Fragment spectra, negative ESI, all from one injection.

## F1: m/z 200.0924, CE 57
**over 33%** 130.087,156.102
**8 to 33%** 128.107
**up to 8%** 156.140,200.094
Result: Ion C9H14NO4-, likely [M-H]- of C9H15NO4; structure open. Confidence 0.99. Elutes at 0.4 min.
Possible structures for C9H15NO4 [M-H]- (probability): 10% 4-methyl-2-(2-oxopropanoylamino)pentanoic acid, CC(=O)C(=O)NC(CC(C)C)C(=O)O; 90% something else
Fragment ions: 156.102: C8H14NO2- loss of CO2; 130.087: C6H12NO2- loss of C3H2O2; 128.107: C7H14NO- loss of C2O3

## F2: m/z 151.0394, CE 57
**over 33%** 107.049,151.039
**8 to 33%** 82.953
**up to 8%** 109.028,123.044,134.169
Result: Ion C8H7O3-, likely [M-H]- of C8H8O3; structure open. Confidence 0.97. Elutes at 0.5 min.
Possible structures for C8H8O3 [M-H]- (probability): 17% Mandelic acid, O=C(O)C(O)c1ccccc1; 4% P-Anisic acid, COc1ccc(C(=O)O)cc1; 4% 4-hydroxyphenylacetic acid, O=C(O)Cc1ccc(O)cc1; 4% 2-(hydroxymethyl)benzoic acid, O=C(O)c1ccccc1CO; 71% something else
Fragment ions: 151.039: C8H7O3- (precursor); 123.044: C7H7O2- loss of CO; 109.028: C6H5O2- loss of C2H2O; 107.049: C7H7O- loss of CO2

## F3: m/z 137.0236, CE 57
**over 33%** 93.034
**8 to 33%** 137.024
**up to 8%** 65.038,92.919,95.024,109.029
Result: Ion C7H5O3-, likely [M-H]- of C7H6O3; structure open. Confidence 0.99. Elutes at 0.5 min.
Possible structures for C7H6O3 [M-H]- (probability): 49% Salicylic acid, O=C(O)c1ccccc1O; 18% 4-Hydroxybenzoic acid, O=C(O)c1ccc(O)cc1; 33% something else
Fragment ions: 137.024: C7H5O3- (precursor); 109.029: C6H5O2- loss of CO; 93.034: C6H5O- loss of CO2

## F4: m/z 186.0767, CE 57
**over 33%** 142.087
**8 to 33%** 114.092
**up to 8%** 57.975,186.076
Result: Ion C8H12NO4-, likely [M-H]- of C8H13NO4; structure open. Confidence 0.97. Elutes at 0.5 min.
Fragment ions: 186.076: C8H12NO4- (precursor); 142.087: C7H12NO2- loss of CO2; 114.092: C6H12NO- loss of C2O3

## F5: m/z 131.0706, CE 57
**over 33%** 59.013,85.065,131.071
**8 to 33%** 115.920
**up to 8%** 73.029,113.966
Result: The ion is C6H11O3-. Confidence 1.00. Elutes at 0.5 min.
Fragment ions: 131.071: C6H11O3- (precursor); 85.065: C5H9O- loss of CH2O2; 73.029: C3H5O2- loss of C3H6O; 59.013: C2H3O2- loss of C4H8O

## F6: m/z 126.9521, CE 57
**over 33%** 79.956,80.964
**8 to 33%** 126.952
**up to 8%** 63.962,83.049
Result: Ion CH3O3S2-, likely [M-H]- of CH4O3S2; structure open. Confidence 0.99. Elutes at 0.5 min.
Possible structures for CH4O3S2 [M-H]- (probability): 38% sulfanylmethanesulfonic acid, O=S(=O)(O)CS; 37% sulfosulfanylmethane, CSS(=O)(=O)O; 25% something else
Fragment ions: 126.952: CH3O3S2- (precursor); 80.964: HO3S- loss of CH2S

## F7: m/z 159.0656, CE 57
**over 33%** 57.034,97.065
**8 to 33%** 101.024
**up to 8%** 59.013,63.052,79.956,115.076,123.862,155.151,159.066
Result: The ion is C7H11O4-. Confidence 1.00. Elutes at 0.5 min.
Fragment ions: 159.066: C7H11O4- (precursor); 101.024: C4H5O3- loss of C3H6O; 97.065: C6H9O- loss of CH2O3; 57.034: C3H5O- loss of C4H6O3

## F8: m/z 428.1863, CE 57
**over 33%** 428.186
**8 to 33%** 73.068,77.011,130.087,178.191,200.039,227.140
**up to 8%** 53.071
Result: Unassigned. Elutes at 0.5 min.

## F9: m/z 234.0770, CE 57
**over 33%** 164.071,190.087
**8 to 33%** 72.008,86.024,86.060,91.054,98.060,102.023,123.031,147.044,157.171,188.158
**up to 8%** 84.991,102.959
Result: Ion C12H12NO4-, likely [M-H]- of C12H13NO4; structure open. Class: Carboxylic acids and derivatives. Confidence 0.94. Elutes at 0.6 min.
Possible structures for C12H13NO4 [M-H]- (probability): 29% 2-(2-oxopropanoylamino)-3-phenylpropanoic acid, CC(=O)C(=O)NC(Cc1ccccc1)C(=O)O; 5% 2-[[(2S)-oxirane-2-carbonyl]amino]-3-phenylpropanoic acid, O=C(O)C(Cc1ccccc1)NC(=O)C1CO1; 4% 2-(2-carboxyethylideneamino)-3-phenylpropanoic acid, O=C(O)CC=NC(Cc1ccccc1)C(=O)O; 62% something else
Fragment ions: 190.087: C11H12NO2- loss of CO2; 164.071: C9H10NO2- loss of C3H2O2; 147.044: C9H7O2- loss of C3H5NO2; 98.060: C5H8NO- loss of C7H4O3; 91.054: C7H7- loss of C5H5NO4; 86.060: C4H8NO- loss of C8H4O3; 86.024: C3H4NO2- loss of C9H8O2; 84.991: C3HO3- loss of C9H11NO; 72.008: C2H2NO2- loss of C10H10O2

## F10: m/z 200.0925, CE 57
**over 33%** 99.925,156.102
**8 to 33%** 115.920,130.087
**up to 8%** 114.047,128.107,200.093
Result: Ion C9H14NO4-, likely [M-H]- of C9H15NO4; structure open. Confidence 0.99. Elutes at 0.6 min.
Fragment ions: 200.093: C9H14NO4- (precursor); 156.102: C8H14NO2- loss of CO2; 130.087: C6H12NO2- loss of C3H2O2; 128.107: C7H14NO- loss of C2O3

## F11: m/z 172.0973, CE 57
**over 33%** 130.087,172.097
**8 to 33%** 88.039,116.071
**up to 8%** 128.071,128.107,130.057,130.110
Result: Ion C8H14NO3-, likely [M-H]- of C8H15NO3; structure open. Class: Carboxylic acids and derivatives. Confidence 0.99. Elutes at 0.6 min.
Possible structures for C8H15NO3 [M-H]- (probability): 44% N-acetyl-l-leucine, CC(=O)NC(CC(C)C)C(=O)O; 8% N-Acetyl-allo-isoleucine, CCC(C)C(NC(C)=O)C(=O)O; 48% something else
Fragment ions: 172.097: C8H14NO3- (precursor); 130.087: C6H12NO2- loss of C2H2O; 128.107: C7H14NO- loss of CO2; 128.071: C6H10NO2- loss of C2H4O; 116.071: C5H10NO2- loss of C3H4O; 88.039: C3H6NO2- loss of C5H8O

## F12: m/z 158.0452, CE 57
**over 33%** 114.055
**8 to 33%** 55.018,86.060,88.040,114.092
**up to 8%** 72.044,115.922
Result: Ion formula probably C6H8NO4-. Confidence 0.83. Elutes at 0.6 min.
Fragment ions: 114.055: C5H8NO2- loss of CO2; 88.040: C3H6NO2- loss of C3H2O2; 86.060: C4H8NO- loss of C2O3; 72.044: C3H6NO- loss of C3H2O3; 55.018: C3H3O- loss of C3H5NO3

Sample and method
MS platform: Thermo Q Exactive HF hybrid Orbitrap
Preparation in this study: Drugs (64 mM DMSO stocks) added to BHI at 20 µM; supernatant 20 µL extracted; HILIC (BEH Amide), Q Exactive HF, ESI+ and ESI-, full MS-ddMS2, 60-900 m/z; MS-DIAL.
Run type: pooled QC
Sample metadata: material: Media; sample source: bacterial growth media; factor: Pool; chromatography: HILIC; ACQUITY UPLC BEH Amide (150 x 2.1mm,1.7um)
Study: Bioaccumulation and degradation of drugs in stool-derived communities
